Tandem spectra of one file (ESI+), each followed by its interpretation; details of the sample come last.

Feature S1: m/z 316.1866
70.0655:12[C4H8N+] 72.0811:100[C4H10N+] 86.0966:12[C5H12N+] 87.0442:9[C4H7O2+] 116.0708:85[C5H10NO2+] 117.0743:4 130.0503:5[C5H8NO3+] 156.0657:7[C7H10NO3+] 171.1494:69[C9H19N2O+] 172.1525:7 173.1288:46[C8H17N2O2+] 199.1447:27[C10H19N2O2+] 201.1238:8[C9H17N2O3+] 217.1551:5[C10H21N2O3+ (loss of C4H5NO2)]
ID: Likely formula C14H25N3O5 ([M+H]+, ion C14H26N3O5+). Elutes at 1.9 min.

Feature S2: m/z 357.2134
70.0655:16[C4H8N+] 72.0812:12[C4H10N+] 83.0606:7[C4H7N2+] 84.0445:13[C4H6NO+] 86.0966:19[C5H12N+] 116.0708:100[C5H10NO2+] 118.0865:9[C5H12NO2+] 129.0662:18[C5H9N2O2+] 196.1448:40[C10H18N3O+] 197.1289:39[C10H17N2O2+] 214.1554:32[C10H20N3O2+] 215.1393:12[C10H19N2O3+] 224.1396:20[C11H18N3O2+] 242.1502:14[C11H20N3O3+]
ID: Likely formula C16H28N4O5 ([M+H]+, ion C16H29N4O5+). Class: Carboxylic acids and derivatives. Elutes at 1.8 min.
Ranked candidates for C16H28N4O5 [M+H]+: Gln-Leu-Pro, CC(C)CC(NC(=O)C(N)CCC(N)=O)C(=O)N1CCCC1C(=O)O 0.46; Gln-Ile-Pro, CCC(C)C(NC(=O)C(N)CCC(N)=O)C(=O)N1CCCC1C(=O)O 0.12; none of these 0.42

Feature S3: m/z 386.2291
50.9337:6 70.0655:20[C4H8N+] 72.0811:18[C4H10N+] 86.0965:15[C5H12N+] 110.0716:51[C5H8N3+] 122.0710:7[C6H8N3+] 156.0771:20[C6H10N3O2+] 169.0979:8[C8H13N2O2+] 267.1642:8 283.2112:8 331.7951:7 340.2233:27[C17H30N3O4+ (loss of CH2O2)] 370.8810:7 386.2286:100[C18H32N3O6+ precursor]
ID: Tentative composition C18H32N3O6+. Elutes at 2.0 min.

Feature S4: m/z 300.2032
70.0655:7 86.0966:15 89.0598:100[C4H9O2+] 90.0631:4 114.0665:3 116.0709:45 133.0863:51[C6H13O3+] 134.0896:3 157.1337:17 177.1125:13 185.1290:4 195.1233:3 283.1753:37[C12H27O7+ (loss of NH3)] 284.1787:5
ID: Ion formula C12H30NO7+; adduct and structure open. Class: Organooxygen compounds. Elutes at 2.0 min.

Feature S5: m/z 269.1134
84.0810:8[C5H10N+] 130.0867:6[C6H12NO2+] 134.0968:60[C9H12N+] 135.1001:6 138.0554:15[C7H8NO2+] 161.1075:37[C10H13N2+] 162.1108:7 178.0866:80[C10H12NO2+ (loss of C2H5NO3)] 179.0900:7 197.1290:10[C10H17N2O2+ (loss of C2O3)] 205.0976:100[C11H13N2O2+ (loss of CH2O2 + H2O)] 206.1012:11 223.1079:11[C11H15N2O3+ (loss of CH2O2)] 269.1136:19[C12H17N2O5+ precursor]
ID: Likely formula C12H16N2O5 ([M+H]+, ion C12H17N2O5+). Class: Carboxylic acids and derivatives. Elutes at 2.1 min.
Ranked candidates for C12H16N2O5 [M+H]+: NC(CCCCn1c(C=O)ccc1C(=O)O)C(=O)O (in silico) 0.18; none of these 0.82

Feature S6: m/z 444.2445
70.0655:21 71.0495:12[C4H7O+] 81.0337:10[C5H5O+] 86.0965:11 97.0286:75[C5H5O2+] 99.0443:18[C5H7O2+] 111.0443:33[C6H7O2+] 113.0599:14[C6H9O2+] 141.0550:25[C7H9O3+] 155.0705:100[C8H11O3+] 173.0812:97[C8H13O4+] 187.0970:15[C9H15O4+] 205.1076:26[C9H17O5+] 229.1549:17
ID: Ion formula C18H38NO11+; adduct and structure open. Class: Organooxygen compounds. Elutes at 2.0 min.

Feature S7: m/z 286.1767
70.0655:12[C4H8N+] 75.0556:1 86.0966:20[C5H12N+] 87.0999:1 116.0709:100[C5H10NO2+] 117.0741:6 129.1025:4[C6H13N2O+] 143.1183:37[C7H15N2O+] 144.1216:3 171.1131:5[C8H15N2O2+] 249.1599:2 267.1706:2 268.1740:1
ID: Likely formula C13H23N3O4 ([M+H]+, ion C13H24N3O4+). Class: Carboxylic acids and derivatives. Elutes at 2.1 min.
Ranked candidates for C13H23N3O4 [M+H]+: Ala-Val-Pro, CC(N)C(=O)NC(C(=O)N1CCCC1C(=O)O)C(C)C 0.51; Val-Ala-Pro, CC(NC(=O)C(N)C(C)C)C(=O)N1CCCC1C(=O)O 0.04; CC(C)CC(N)C(=O)NCC(=O)N1CCCC1C(=O)O 0.04; none of these 0.41

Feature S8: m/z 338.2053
72.0810:5[C4H10N+] 84.0809:7[C5H10N+] 86.0964:5[C5H12N+] 120.0810:8[C8H10N+] 130.0866:6[C6H12NO2+] 137.9613:4 138.0528:11[C5H9NNaO2+] 140.0686:13[C5H11NNaO2+] 228.9962:5 239.1364:37[C10H20N2NaO3+ (loss of C5H9NO)] 241.1158:27[C9H18N2NaO4+ (loss of C6H11N)] 255.1399:5 308.6923:4 338.2054:100[C15H29N3NaO4+ precursor]
ID: Likely formula C15H29N3O4 ([M+Na]+, ion C15H29N3NaO4+). Another ion of the same compound would help confirm this. Elutes at 1.9 min.

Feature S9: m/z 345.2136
70.0655:17[C4H8N+] 72.0811:51[C4H10N+] 86.0966:100[C5H12N+] 116.0708:64[C5H10NO2+] 141.1027:18[C7H13N2O+] 143.1181:26[C7H15N2O+] 149.0599:23[C9H9O2+] 169.0974:13[C8H13N2O2+] 171.1131:16[C8H15N2O2+] 183.1131:16[C9H15N2O2+] 186.1242:49[C8H16N3O2+] 187.1081:33[C8H15N2O3+] 200.1400:27[C9H18N3O2+] 201.1239:58[C9H17N2O3+]
ID: Likely formula C15H28N4O5 ([M+H]+, ion C15H29N4O5+). Elutes at 2.2 min.

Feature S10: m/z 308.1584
71.0495:1 72.0812:1 84.0810:2 85.0650:1 86.0965:1 98.0213:3[C2H5NNaO2+] 99.0443:1 133.1016:2 138.0530:24[C5H9NNaO2+] 154.0841:4[C6H13NNaO2+] 197.0903:34[C7H14N2NaO3+] 211.1058:62[C8H16N2NaO3+ (loss of C5H7NO)] 212.1098:4 308.1585:100[C13H23N3NaO4+ precursor]
ID: Likely formula C13H23N3O4 ([M+Na]+, ion C13H23N3NaO4+). Elutes at 2.0 min.

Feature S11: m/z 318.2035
60.0449:5[C2H6NO+] 70.0655:4 72.0811:8[C4H10N+] 86.0966:33[C5H12N+] 87.0554:9[C3H7N2O+] 116.0709:14[C5H10NO2+] 117.0743:6 118.0867:4 128.1075:9[C7H14NO+] 143.1182:5[C7H15N2O+] 159.1129:15[C7H15N2O2+] 173.1289:100[C8H17N2O2+] 174.1321:12 201.1239:20[C9H17N2O3+]
ID: Likely formula C14H27N3O5 ([M+H]+, ion C14H28N3O5+). Class: Carboxylic acids and derivatives. Elutes at 2.0 min.
Ranked candidates for C14H27N3O5 [M+H]+: Ser-Ile-Val, CCC(C)C(NC(=O)C(N)CO)C(=O)NC(C(=O)O)C(C)C 0.35; Ser-Leu-Val, CC(C)CC(NC(=O)C(N)CO)C(=O)NC(C(=O)O)C(C)C 0.11; none of these 0.54

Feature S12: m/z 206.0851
56.0500:27[C3H6N+] 57.0340:10[C3H5O+] 104.0530:100[C4H10NS+] 107.0857:8 109.1014:8 112.0759:25[C6H10NO+ (loss of C2H6O2S)] 119.0859:11 133.0322:35[C5H9O2S+ (loss of C3H7NO)] 147.0806:10 150.0586:65[C5H12NO2S+ (loss of C3H4O)] 158.0814:58[C7H12NO3+ (loss of CH4S)] 160.0792:12[C7H14NOS+ (loss of CH2O2)] 161.0961:12 165.0913:8
ID: Level 3: C8H15NO3S | [M+H]+ | CCC(=O)NC(CCSC)C(=O)O or isomer. Elutes at 2.2 min.

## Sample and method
Species: Homo sapiens
Instrument: Q Exactive
Study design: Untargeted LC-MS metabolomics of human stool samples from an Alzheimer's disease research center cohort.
Run details: material: stool
Title: U19 Stanford ADRC Samples
Keywords: metabolomics, stool samples
